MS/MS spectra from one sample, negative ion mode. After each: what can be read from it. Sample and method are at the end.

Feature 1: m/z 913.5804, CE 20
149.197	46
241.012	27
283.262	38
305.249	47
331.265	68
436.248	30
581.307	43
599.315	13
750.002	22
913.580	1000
[M-H]- of PI 18:0_22:4, C49H87O13P (rule-based lipid annotation). Retention time: 785 s.
Peak formulas, by exact mass: m/z 913.580 C49H86O13P- (precursor); m/z 581.307 C27H50O11P-; m/z 305.249 C20H33O2-

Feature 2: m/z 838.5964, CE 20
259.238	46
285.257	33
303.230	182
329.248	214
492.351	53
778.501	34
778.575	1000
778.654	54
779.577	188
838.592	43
C47H85NO9P-; most likely C46H84NO7P as [M+HCOO]-. No structure assigned. Class: Glycerophospholipids. (p = 0.95). Retention time: 780 s.
Peak formulas, by exact mass: m/z 838.592 C47H85NO9P- (precursor); m/z 778.575 C45H81NO7P-; m/z 329.248 C22H33O2-

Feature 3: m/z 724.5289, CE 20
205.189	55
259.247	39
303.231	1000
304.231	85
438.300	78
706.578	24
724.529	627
C41H75NO7P-; most likely C41H76NO7P as [M-H]-. No structure assigned. Class: Glycerophospholipids. (p = 0.98). Retention time: 782 s.
Peak formulas, by exact mass: m/z 724.529 C41H75NO7P- (precursor); m/z 303.231 C20H31O2-

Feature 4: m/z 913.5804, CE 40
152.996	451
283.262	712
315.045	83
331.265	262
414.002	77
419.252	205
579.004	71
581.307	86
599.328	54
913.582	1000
C49H86O13P-; most likely C49H87O13P as [M-H]-. No structure assigned. Class: Glycerophospholipids. (p = 0.99). Retention time: 785 s.
Peak formulas, by exact mass: m/z 913.582 C49H86O13P- (precursor); m/z 581.307 C27H50O11P-; m/z 283.262 C18H35O2-; m/z 152.996 C3H6O5P-

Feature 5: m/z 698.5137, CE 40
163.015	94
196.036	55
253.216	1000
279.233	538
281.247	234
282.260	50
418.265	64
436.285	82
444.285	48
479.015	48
C39H73NO7P-; most likely C39H74NO7P as [M-H]-. No structure assigned. (p = 0.95). Retention time: 786 s.
Peak formulas, by exact mass: m/z 281.247 C18H33O2-; m/z 279.233 C18H31O2-; m/z 253.216 C16H29O2-; m/z 163.015 C5H8O4P-

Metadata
Acquired on: Agilent 6560 Ion Mobility
Preparation in this study: Cell lysis, methanol protein precipitation, MTBE liquid-liquid extraction with SPLASH LIPIDOMIX; hydrophobic phase analysed by reversed-phase LC-MS (Hypersil GOLD aQ) on Agilent 6560 ion mobility, negative mode.
Run type: pooled QC
Method: negative mode, DDA, reversed phase lipidomics
Sample: chromatography: Reversed phase; Thermo Hypersil GOLD aQ (100 x 2.1mm,1.9um); material: Kidney
Data set: Hypertonic stress promotes intracellular lipid accumulation via glutamine anaplerosis
Repository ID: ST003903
